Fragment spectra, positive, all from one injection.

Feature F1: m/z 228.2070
strong (>30%): 72.0810 [C4H10N+] 183.1495 [C10H19N2O+] 156.1383 [C9H18NO+]
medium (5-30%): 184.1532
weak (<5%): 157.1416 73.0843 100.1121 [C6H14N+] 57.0703
Call: The ion is C12H26N3O+. RT = 3.2 min

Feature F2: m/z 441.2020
strong (>30%): 177.0548 [C10H9O3+] 265.1545 [C14H21N2O3+]
medium (5-30%): 145.0286 [C9H5O2+] 178.0582
weak (<5%): 248.1285 [C14H18NO3+] 90.9766 266.1583 146.0325 89.1072 192.1422 211.8368
Call: Level 3: C24H28N2O6 | [M+H]+ | Diferuloyl putrescine or isomer | c1c(C=CC(=O)NCCCCNC(=O)C=Cc2ccc(O)c(OC)c2)ccc(O)c1OC. RT = 3.3 min

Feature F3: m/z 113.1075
strong (>30%): 96.0808 [C6H10N+] 70.0654 [C4H8N+] 113.1074 [C6H13N2+ (precursor)] 71.0294 72.0810 [C4H10N+]
medium (5-30%): 85.0761 [C4H9N2+] 72.9373 58.0656 [C3H8N+] 80.0345 97.0841 68.0498 [C4H6N+] 90.9478 69.0703 [C5H9+]
weak (<5%): 71.0689 86.0602 55.0548 [C4H7+] 79.0544 56.0500 [C3H6N+]
Call: The ion is C6H13N2+. RT = 3.5 min

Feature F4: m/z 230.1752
strong (>30%): 212.1646 [C12H22NO2+] 149.1325 [C11H17+]
medium (5-30%): 166.1590 [C11H20N+] 195.1381 [C12H19O2+] 194.1540 [C12H20NO+] 121.1012 [C9H13+] 213.1680 83.0858 [C6H11+] 81.0701 [C6H9+] 137.0965 [C9H13O+] 97.0650 [C6H9O+] 107.0858 [C8H11+] 143.9547 71.0635
Call: The ion is C12H24NO3+. RT = 3.5 min

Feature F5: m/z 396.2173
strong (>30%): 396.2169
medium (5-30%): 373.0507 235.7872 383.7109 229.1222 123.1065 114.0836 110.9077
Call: Unknown. RT = 3.6 min

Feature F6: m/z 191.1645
strong (>30%): 59.0496 [C3H7O+] 128.0194
medium (5-30%): 57.0703 [C4H9+] 119.0492 110.0088
weak (<5%): 146.0303 100.0243 60.0530 129.0202
Call: Ion C10H23O3+, likely [M+H]+ of C10H22O3; structure open. RT = 3.6 min.
Candidates for C10H22O3 [M+H]+, with the chance of each: 1-(1-butoxypropan-2-yloxy)propan-2-ol, CCCCOCC(C)OCC(C)O, p=0.27; 2-(2-butoxypropoxy)propan-1-ol, CCCCOC(C)COC(C)CO, p=0.05; 3-(3-butoxypropoxy)propan-1-ol, CCCCOCCCOCCCO (in silico), p=0.03; 1-(2-butoxypropoxy)propan-2-ol, CCCCOC(C)COCC(C)O, p=0.03; other, p=0.62

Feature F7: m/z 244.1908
strong (>30%): 226.1801 [C13H24NO2+] 180.1749 [C12H22N+]
medium (5-30%): 163.1480 [C12H19+] 227.1836 208.1697 [C13H22NO+] 81.0700 [C6H9+] 95.0855 [C7H11+] 83.0856 [C6H11+] 107.0857 [C8H11+] 226.2167 173.1326 [C13H17+] 121.1013 [C9H13+] 181.1588 [C12H21O+] 198.1858 [C12H24NO+]
weak (<5%): 97.1013 [C7H13+] 69.0702 [C5H9+] 111.0806 [C7H11O+] 57.0704 [C4H9+]
Call: Ion C13H26NO3+, likely [M+H]+ of C13H25NO3; structure open. RT = 3.8 min.
Candidates for C13H25NO3 [M+H]+, with the chance of each: 13-amino-13-oxotridecanoic acid, NC(=O)CCCCCCCCCCCC(=O)O (in silico), p=0.21; other, p=0.79

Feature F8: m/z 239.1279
strong (>30%): 105.0336 [C7H5O+] 59.0496 [C3H7O+] 163.0752 [C10H11O2+] 89.0598 [C4H9O2+]
medium (5-30%): 100.1122 146.0606 106.0369 147.0678 73.0287 [C3H5O2+] 123.0806 [C8H11O+] 133.0858 [C6H13O3+] 126.1281 60.0812 90.9767 57.0340 [C3H5O+] 121.1011 [C9H13+] 195.1228 157.0320
Call: Ion C13H19O4+, likely [M+H]+ of C13H18O4; structure open. Class: Benzene and substituted derivatives. RT = 3.9 min.
Candidates for C13H18O4 [M+H]+, with the chance of each: 1-(1-hydroxypropan-2-yloxy)propan-2-yl benzoate, CC(CO)OCC(C)OC(=O)c1ccccc1, p=0.05; 3-(3-hydroxypropoxy)propyl benzoate, O=C(OCCCOCCCO)c1ccccc1, p=0.04; 1-(2-hydroxypropoxy)propan-2-yl benzoate, CC(O)COCC(C)OC(=O)c1ccccc1, p=0.03; other, p=0.88

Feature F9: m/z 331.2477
strong (>30%): 295.2267 [C18H31O3+] 277.2160 [C18H29O2+] 121.1014 [C9H13+] 80.9480 95.0854 [C7H11+]
medium (5-30%): 81.0699 [C6H9+] 85.1013 [C6H13+] 139.1121 [C9H15O+] 93.0699 [C7H9+] 113.0961 [C7H13O+] 147.1170 [C11H15+] 296.2302 185.1173 [C10H17O3+] 109.0285 [C6H5O2+] 67.0545 [C5H7+] 203.1281 [C10H19O4+] 291.0627 107.0855 [C8H11+]
Call: Ion C18H35O5+, likely [M+H]+ of C18H34O5; structure open. RT = 4.1 min

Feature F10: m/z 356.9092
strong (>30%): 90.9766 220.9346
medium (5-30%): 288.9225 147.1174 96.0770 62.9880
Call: Unknown. RT = 4.1 min

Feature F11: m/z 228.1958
strong (>30%): 95.0855 [C7H11+] 109.1013 [C8H13+] 175.1483 [C13H19+] 81.0700 [C6H9+] 83.0856 [C6H11+] 97.1012 [C7H13+]
medium (5-30%): 67.0546 [C5H7+] 193.1591 [C13H21O+] 119.0857 [C9H11+] 69.0701 [C5H9+] 133.1014 [C10H13+] 212.0653 147.1167 [C11H15+] 93.0699 [C7H9+] 176.1517 211.1694 [C13H23O2+] 55.0547 [C4H7+] 111.0806 [C7H11O+]
Call: The ion is C13H26NO2+. RT = 4.1 min

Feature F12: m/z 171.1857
strong (>30%): 100.1121 [C6H14N+] 142.1467
medium (5-30%): 113.1074 [C6H13N2+] 171.1856 [C10H23N2+ (precursor)] 72.0810 [C4H10N+] 128.1436 [C8H18N+] 101.1155 86.0965 [C5H12N+]
weak (<5%): 89.0710 143.1499 72.0446 88.9526
Call: Ion C10H23N2+, likely [M+H]+ of C10H22N2; structure open. RT = 4.1 min.
Candidates for C10H22N2 [M+H]+, with the chance of each: N,N,N',N'-tetraethylethene-1,2-diamine, CCN(C=CN(CC)CC)CC, p=0.17; other, p=0.83

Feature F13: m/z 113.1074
strong (>30%): 70.0654 [C4H8N+] 96.0808 [C6H10N+] 71.0294 113.1074 [C6H13N2+ (precursor)] 72.0811 [C4H10N+]
medium (5-30%): 58.0656 [C3H8N+] 85.0761 [C4H9N2+] 72.9374 80.0345 79.0544 97.0841 86.0601 55.0547 [C4H7+] 56.0499 [C3H6N+] 71.0687
weak (<5%): 69.0702 [C5H9+] 81.0573 68.0498 [C4H6N+]
Call: The ion is C6H13N2+. RT = 4.2 min

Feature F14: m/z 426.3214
strong (>30%): 355.2630 [C24H35O2+]
medium (5-30%): 373.2736 [C24H37O3+] 356.2662 213.1640 [C16H21+] 374.2772 337.2523 [C24H33O+] 245.1534 319.2419
weak (<5%): 159.1169 [C12H15+] 145.1014 [C11H13+] 199.1485 [C15H19+] 81.0700 [C6H9+] 105.0697 [C8H9+] 147.1169 [C11H15+] 107.0856 [C8H11+] 227.1796 [C17H23+] 227.1430 [C16H19O+] 211.1484
Call: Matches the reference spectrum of cholic acid. Formula C24H40O5, ion [M+NH4]+, structure C1(O)CCC2(C)C(C1)CC(O)C1C2CC(O)C2(C)C(C(C)CCC(=O)O)CCC12. RT = 4.3 min

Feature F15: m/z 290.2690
strong (>30%): 290.2688 [C16H36NO3+ (precursor)] 242.2477 [C15H32NO+]
medium (5-30%): 74.0602 [C3H8NO+] 122.0815 [C4H12NO3+]
weak (<5%): 58.0655 [C3H8N+] 88.0757 [C4H10NO+] 243.2512 56.0499 [C3H6N+] 118.0862 [C5H12NO2+] 57.0703 [C4H9+] 71.0858 [C5H11+] 135.0807 85.1011 [C6H13+] 90.9766 86.0601 [C4H8NO+] 272.2574 107.0856 [C8H11+] 145.1015
Call: The ion is C16H36NO3+. Class: Organonitrogen compounds. RT = 4.3 min

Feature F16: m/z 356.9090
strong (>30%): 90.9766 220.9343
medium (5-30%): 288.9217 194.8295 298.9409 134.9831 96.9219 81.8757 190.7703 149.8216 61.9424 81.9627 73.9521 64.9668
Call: Not annotated. RT = 4.3 min

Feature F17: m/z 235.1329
strong (>30%): 57.0704 [C4H9+] 235.1329 [C14H19O3+ (precursor)] 179.0704 [C10H11O3+]
medium (5-30%): 98.9191 217.1228 [C14H17O2+] 90.9766 132.9875 80.9480 161.0601 [C10H9O2+] 223.7660 175.0752 [C11H11O2+] 218.1126 189.0887 89.0554 56.9089 64.0098
Call: Ion C14H19O3+, likely [M+H]+ of C14H18O3; structure open. RT = 4.7 min.
Candidates for C14H18O3 [M+H]+, with the chance of each: 7-tert-butyl-5,8-dihydroxy-3,4-dihydro-2H-naphthalen-1-one, CC(C)(C)c1cc(O)c2c(c1O)C(=O)CCC2, p=0.09; 1-(3-acetyl-5-tert-butyl-2-hydroxyphenyl)ethanone, CC(=O)c1cc(C(C)(C)C)cc(C(C)=O)c1O, p=0.04; CC(C)(C)c1cc(C(=O)O)c(O)c2c1CCC2, p=0.04; other, p=0.83

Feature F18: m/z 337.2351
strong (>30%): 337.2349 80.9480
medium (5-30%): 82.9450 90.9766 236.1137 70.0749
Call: Not annotated. RT = 4.8 min

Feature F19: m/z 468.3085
strong (>30%): 104.1070 [C5H14NO+] 184.0737 [C5H15NO4P+]
medium (5-30%): 86.0965 [C5H12N+] 468.3083 [C22H47NO7P+ (precursor)] 125.0002 [C2H6O4P+] 105.1105 60.0812 [C3H10N+]
weak (<5%): 450.2967 80.9480 185.0773 285.2426 87.0999 90.9768 451.2513 106.8827 172.1452 327.2206 142.9266
Call: LPC 14:0, C22H46NO7P, [M+H]+; lysophosphatidylcholine by its class-specific fragments. RT = 4.8 min

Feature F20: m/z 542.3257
strong (>30%): 184.0737 [C5H15NO4P+] 104.1070 [C5H14NO+]
medium (5-30%): 86.0965 [C5H12N+] 125.0001 [C2H6O4P+] 60.0812 [C3H10N+] 105.1105
weak (<5%): 185.0771
Call: lysophosphatidylcholine; LPC 20:5; C28H48NO7P; [M+H]+. RT = 4.8 min

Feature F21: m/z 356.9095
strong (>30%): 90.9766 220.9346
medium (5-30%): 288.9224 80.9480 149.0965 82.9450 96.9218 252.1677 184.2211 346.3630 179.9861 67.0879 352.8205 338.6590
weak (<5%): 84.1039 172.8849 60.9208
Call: Unassigned. RT = 4.9 min

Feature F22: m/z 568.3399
strong (>30%): 184.0737 [C5H15NO4P+] 104.1070 [C5H14NO+]
medium (5-30%): 86.0965 [C5H12N+] 125.0001 [C2H6O4P+] 60.0812 [C3H10N+]
weak (<5%): 105.1105 185.0770
Call: lysophosphatidylcholine; LPC 22:6; C30H50NO7P; [M+H]+. RT = 5.1 min

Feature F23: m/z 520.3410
strong (>30%): 184.0737 [C5H15NO4P+] 104.1070 [C5H14NO+]
medium (5-30%): 86.0965 [C5H12N+] 60.0813 [C3H10N+] 105.1105 125.0002 [C2H6O4P+]
weak (<5%): 185.0773 520.3370 [C26H51NO7P+ (precursor)] 462.6560 234.9381 312.9820 150.1422 403.7151 470.0827 137.8580 65.0345
Call: Lipid: LPC 18:2 (C26H50NO7P, [M+H]+). RT = 5.2 min

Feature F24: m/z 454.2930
strong (>30%): 313.2737 [C19H37O3+]
medium (5-30%): 62.0604 [C2H8NO+] 282.2793 [C18H36NO+] 314.2769 57.0704 [C4H9+] 71.0858 [C5H11+] 85.1012 [C6H13+] 81.0699 [C6H9+] 283.2823
weak (<5%): 83.0856 [C6H11+] 155.0104 [C3H8O5P+] 95.0855 216.0627 123.1170 393.2403 57.0340 163.1437 67.0546
Call: Fragments are those of a lysophosphatidylethanolamine. Mass fits LPE 16:0, C21H44NO7P, as [M+H]+. RT = 5.2 min

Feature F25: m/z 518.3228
strong (>30%): 104.1070 [C5H14NO+]
medium (5-30%): 86.0965 [C5H12N+] 146.9819 [C2H5NaO4P+] 459.2483 [C21H41NaO7P+] 184.0737 313.2738 [C19H37O3+] 105.1104
weak (<5%): 460.2514
Call: C24H50NO7P, seen as [M+Na]+: LPC 16:0. RT = 5.2 min

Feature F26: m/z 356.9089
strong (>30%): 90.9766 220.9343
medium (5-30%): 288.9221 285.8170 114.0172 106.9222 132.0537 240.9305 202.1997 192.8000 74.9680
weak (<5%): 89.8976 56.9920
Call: Not annotated. RT = 5.3 min

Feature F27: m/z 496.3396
strong (>30%): 184.0736 [C5H15NO4P+] 104.1070 [C5H14NO+]
medium (5-30%): 86.0965 [C5H12N+] 125.0000 [C2H6O4P+]
weak (<5%): 496.3390 [C24H51NO7P+ (precursor)] 185.0770 60.0812 105.1103 478.3298 91.8886 90.9766 193.8713
Call: lysophosphatidylcholine; LPC 16:0; C24H50NO7P; [M+H]+. The spectrum gives chain length, not branching or attachment site. RT = 5.3 min

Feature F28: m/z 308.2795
strong (>30%): 89.0598 151.0966 [C6H15O4+] 90.9768
medium (5-30%): 71.0858 [C5H11+] 85.1012 [C6H13+] 57.0704 [C4H9+] 133.0862 291.2531 [C16H35O4+] 91.8881 91.8905 80.9480 83.0858 [C6H11+]
weak (<5%): 53.9390
Call: Ion C16H38NO4+, likely [M+NH4]+ of C16H34O4; structure open. RT = 5.4 min.
Candidates for C16H34O4 [M+NH4]+, with the chance of each: 2-[2-(2-decoxyethoxy)ethoxy]ethanol, CCCCCCCCCCOCCOCCOCCO, p=0.49; 2-[2-[2-(8-methylnonoxy)ethoxy]ethoxy]ethanol, CC(C)CCCCCCCOCCOCCOCCO, p=0.14; 2-[2-[2-(3-methylnonoxy)ethoxy]ethoxy]ethanol, CCCCCCC(C)CCOCCOCCOCCO, p=0.06; 2-[2-[2-(7-methylnonoxy)ethoxy]ethoxy]ethanol, CCC(C)CCCCCCOCCOCCOCCO, p=0.04; other, p=0.27

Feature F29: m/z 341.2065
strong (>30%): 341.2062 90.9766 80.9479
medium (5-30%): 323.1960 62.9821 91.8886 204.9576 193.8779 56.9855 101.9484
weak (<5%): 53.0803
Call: No annotation. RT = 5.4 min

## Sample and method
Species: Mus musculus
Acquired on: Q Exactive
This injection: a blank or control run
Material: feces
Title: Mono-Colonized GF Reporter Mice
Keywords: Germ-free, Mouse
Repository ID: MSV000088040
